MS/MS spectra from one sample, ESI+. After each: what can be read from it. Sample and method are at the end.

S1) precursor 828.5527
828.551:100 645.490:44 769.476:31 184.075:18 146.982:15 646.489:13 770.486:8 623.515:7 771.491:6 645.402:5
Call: Ion formula C46H80NNaO8P+; adduct and structure open. It comes off at 846 s.
Annotated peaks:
  146.982 C2H5NaO4P+
  645.402 C37H58O7P+
  769.476 C43H71NaO8P+ (C3H9N lost)
  770.486 C42H70NNaO8P+ (C4H10 lost)
  828.551 C46H80NNaO8P+ (precursor)

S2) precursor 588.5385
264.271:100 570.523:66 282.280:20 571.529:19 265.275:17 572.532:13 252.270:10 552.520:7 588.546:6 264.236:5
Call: Likely formula C38H69NO3 ([M+H]+, ion C38H70NO3+). It comes off at 826 s.
Annotated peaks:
  252.270 C17H34N+
  264.236 C17H30NO+
  264.271 C18H34N+
  282.280 C18H36NO+
  552.520 C38H66NO+ (2 H2O lost)
  570.523 C38H68NO2+ (H2O lost)
  588.546 C38H70NO3+ (precursor)

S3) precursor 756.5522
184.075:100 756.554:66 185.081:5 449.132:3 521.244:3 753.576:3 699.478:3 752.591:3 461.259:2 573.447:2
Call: Likely formula C42H78NO8P ([M+H]+, ion C42H79NO8P+). It comes off at 846 s.

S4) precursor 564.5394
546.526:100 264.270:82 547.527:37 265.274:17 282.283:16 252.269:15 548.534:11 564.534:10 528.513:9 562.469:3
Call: Cer 18:1;O2/18:1, C36H69NO3, [M+H]+; ceramide by its class-specific fragments. Double-bond positions are not determined. It comes off at 833 s.
Annotated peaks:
  252.269 C17H34N+
  264.270 C18H34N+
  282.283 C18H36NO+
  528.513 C36H66NO+ (2 H2O lost)
  546.526 C36H68NO2+ (H2O lost)
  564.534 C36H70NO3+ (precursor)

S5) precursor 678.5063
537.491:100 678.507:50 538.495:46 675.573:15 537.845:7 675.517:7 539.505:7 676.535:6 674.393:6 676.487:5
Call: Lipid: PE 31:0 (C36H72NO8P, [M+H]+). Sum composition; the individual chains are not resolved. It comes off at 832 s.
Annotated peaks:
  537.491 C34H65O4+
  678.507 C36H73NO8P+ (precursor)

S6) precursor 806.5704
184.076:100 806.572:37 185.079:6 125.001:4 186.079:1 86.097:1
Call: phosphatidylcholine; PC 38:6; C46H80NO8P; [M+H]+. It comes off at 820 s.

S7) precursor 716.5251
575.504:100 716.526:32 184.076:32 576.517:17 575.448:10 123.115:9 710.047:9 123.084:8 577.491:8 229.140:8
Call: Ion formula C39H75NO8P+; adduct and structure open. Class: Glycerophospholipids. It comes off at 819 s.
Annotated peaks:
  575.448 C32H64O6P+
  575.504 C37H67O4+
  576.517 C33H71NO4P+
  577.491 C36H65O5+
  716.526 C39H75NO8P+ (precursor)

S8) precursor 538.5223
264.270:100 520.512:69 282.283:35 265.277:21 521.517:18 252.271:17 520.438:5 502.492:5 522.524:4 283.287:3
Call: [M+H]+ of Cer 18:1;O2/16:0, C34H67NO3 (rule-based lipid annotation). It comes off at 829 s.
Annotated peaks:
  252.271 C17H34N+
  264.270 C18H34N+
  282.283 C18H36NO+
  520.512 C34H66NO2+ (H2O lost)

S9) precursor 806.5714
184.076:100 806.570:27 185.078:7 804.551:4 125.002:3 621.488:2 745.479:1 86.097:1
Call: PC 38:6, C46H80NO8P, [M+H]+; phosphatidylcholine by its class-specific fragments. Only the total of carbons and double bonds is known. It comes off at 830 s.

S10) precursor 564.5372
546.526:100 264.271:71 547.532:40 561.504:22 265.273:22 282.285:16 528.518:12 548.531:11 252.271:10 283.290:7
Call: ceramide; Cer 18:1;O2/18:1; C36H69NO3; [M+H]+. It comes off at 831 s.
Annotated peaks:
  252.271 C17H34N+
  264.271 C18H34N+
  528.518 C36H66NO+ (2 H2O lost)
  546.526 C36H68NO2+ (H2O lost)

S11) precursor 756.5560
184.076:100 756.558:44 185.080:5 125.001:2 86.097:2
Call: Likely formula C42H78NO8P ([M+H]+, ion C42H79NO8P+). It comes off at 813 s.

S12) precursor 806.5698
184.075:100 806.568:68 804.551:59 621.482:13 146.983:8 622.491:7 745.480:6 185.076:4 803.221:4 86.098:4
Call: Likely formula C46H80NO8P ([M+H]+, ion C46H81NO8P+). It comes off at 853 s.

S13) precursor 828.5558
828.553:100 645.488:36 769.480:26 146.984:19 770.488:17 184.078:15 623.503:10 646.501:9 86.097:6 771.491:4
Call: Ion formula C46H80NNaO8P+; adduct and structure open. It comes off at 814 s.
Annotated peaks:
  86.097 C5H12N+
  184.078 C12H10NO+
  769.480 C43H71NaO8P+ (C3H9N lost)
  828.553 C46H80NNaO8P+ (precursor)

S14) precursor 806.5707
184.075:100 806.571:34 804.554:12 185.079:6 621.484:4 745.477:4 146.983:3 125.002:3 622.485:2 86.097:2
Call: Likely formula C46H80NO8P ([M+H]+, ion C46H81NO8P+). Class: Glycerophospholipids. It comes off at 837 s.

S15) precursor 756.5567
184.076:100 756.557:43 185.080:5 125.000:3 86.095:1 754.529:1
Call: Fragments are those of a phosphatidylcholine. Mass fits PC 34:3, C42H78NO8P, as [M+H]+. Only the total of carbons and double bonds is known. It comes off at 811 s.

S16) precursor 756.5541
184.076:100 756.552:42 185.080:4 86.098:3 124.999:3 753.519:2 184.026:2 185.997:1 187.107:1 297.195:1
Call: Fragments are those of a phosphatidylcholine. Mass fits PC 34:3, C42H78NO8P, as [M+H]+. Sum composition; the individual chains are not resolved. It comes off at 844 s.

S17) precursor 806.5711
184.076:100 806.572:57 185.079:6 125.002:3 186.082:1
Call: Likely formula C46H80NO8P ([M+H]+, ion C46H81NO8P+). Class: Glycerophospholipids. It comes off at 820 s.

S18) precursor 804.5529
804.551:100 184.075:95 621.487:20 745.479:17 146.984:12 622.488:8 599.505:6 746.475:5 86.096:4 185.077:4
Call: Ion formula C44H80NNaO8P+; adduct and structure open. It comes off at 867 s.
Annotated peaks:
  86.096 C5H12N+
  745.479 C41H71NaO8P+ (C3H9N lost)
  746.475 C40H70NNaO8P+ (C4H10 lost)
  804.551 C44H80NNaO8P+ (precursor)

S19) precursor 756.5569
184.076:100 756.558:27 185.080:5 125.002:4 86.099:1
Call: Likely formula C42H78NO8P ([M+H]+, ion C42H79NO8P+). It comes off at 814 s.

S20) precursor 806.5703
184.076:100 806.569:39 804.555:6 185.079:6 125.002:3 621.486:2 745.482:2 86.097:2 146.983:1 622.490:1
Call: Lipid: PC 38:6 (C46H80NO8P, [M+H]+). Sum composition; the individual chains are not resolved. It comes off at 832 s.

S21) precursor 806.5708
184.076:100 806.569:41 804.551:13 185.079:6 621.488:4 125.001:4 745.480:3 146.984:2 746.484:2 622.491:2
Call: Likely formula C46H80NO8P ([M+H]+, ion C46H81NO8P+). It comes off at 835 s.

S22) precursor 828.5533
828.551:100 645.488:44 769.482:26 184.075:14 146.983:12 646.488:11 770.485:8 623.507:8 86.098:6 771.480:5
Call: Ion formula C46H80NNaO8P+; adduct and structure open. It comes off at 812 s.
Annotated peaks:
  86.098 C5H12N+
  146.983 C2H5NaO4P+
  769.482 C43H71NaO8P+ (C3H9N lost)
  828.551 C46H80NNaO8P+ (precursor)

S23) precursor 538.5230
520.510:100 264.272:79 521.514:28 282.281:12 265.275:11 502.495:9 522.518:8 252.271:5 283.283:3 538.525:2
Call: Level 3: Cer 18:1;O2/16:0 | C34H67NO3 | [M+H]+. Double-bond positions are not determined. It comes off at 829 s.
Annotated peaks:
  252.271 C17H34N+
  264.272 C18H34N+
  282.281 C18H36NO+
  520.510 C34H66NO2+ (H2O lost)
  538.525 C34H68NO3+ (precursor)

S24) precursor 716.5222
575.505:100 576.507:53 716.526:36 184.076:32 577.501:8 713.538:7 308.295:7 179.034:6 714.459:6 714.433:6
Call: Ion formula C39H75NO8P+; adduct and structure open. It comes off at 817 s.
Annotated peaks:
  179.034 C9H7O4+
  308.295 C20H38NO+
  575.505 C37H67O4+
  576.507 C36H66NO4+
  577.501 C33H70O5P+
  716.526 C39H75NO8P+ (precursor)

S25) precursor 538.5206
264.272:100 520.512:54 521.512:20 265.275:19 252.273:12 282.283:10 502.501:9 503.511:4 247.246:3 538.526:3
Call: Lipid: Cer 18:1;O2/16:0 (C34H67NO3, [M+H]+). It comes off at 827 s.
Annotated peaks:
  252.273 C17H34N+
  264.272 C18H34N+
  282.283 C18H36NO+
  502.501 C34H64NO+ (2 H2O lost)
  520.512 C34H66NO2+ (H2O lost)
  538.526 C34H68NO3+ (precursor)

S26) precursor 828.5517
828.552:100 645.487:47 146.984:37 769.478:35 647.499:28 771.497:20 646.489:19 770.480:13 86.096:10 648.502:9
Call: Ion formula C46H80NNaO8P+; adduct and structure open. It comes off at 878 s.
Annotated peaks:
  86.096 C5H12N+
  769.478 C43H71NaO8P+ (C3H9N lost)
  771.497 C43H73NaO8P+ (C3H7N lost)
  828.552 C46H80NNaO8P+ (precursor)

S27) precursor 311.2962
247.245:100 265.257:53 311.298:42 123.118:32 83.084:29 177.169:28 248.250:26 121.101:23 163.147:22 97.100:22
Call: [M+H]+ of FA 18:1 ethyl ester, C20H38O2. It comes off at 900 s.
Annotated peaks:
  83.084 C6H11+
  121.101 C9H13+
  123.118 C9H15+
  247.245 C18H31+ (C2H8O2 lost)
  265.257 C18H33O+ (C2H6O lost)
  311.298 C20H39O2+ (precursor)

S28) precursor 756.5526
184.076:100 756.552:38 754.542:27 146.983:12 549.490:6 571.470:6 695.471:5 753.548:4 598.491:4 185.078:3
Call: [M+H]+ of PC 34:3, C42H78NO8P. It comes off at 878 s.
Annotated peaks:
  146.983 C4H4O4P+
  756.552 C42H79NO8P+ (precursor)

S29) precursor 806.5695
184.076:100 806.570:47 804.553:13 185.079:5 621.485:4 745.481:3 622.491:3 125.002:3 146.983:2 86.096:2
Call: Likely formula C46H80NO8P ([M+H]+, ion C46H81NO8P+). It comes off at 836 s.

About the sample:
Source: Mus musculus
Mass spectrometer: maXis
Preparation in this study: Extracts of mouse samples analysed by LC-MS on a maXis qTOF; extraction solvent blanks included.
Model: MUP-uPA
Genotype: Cd8a knockout
Title: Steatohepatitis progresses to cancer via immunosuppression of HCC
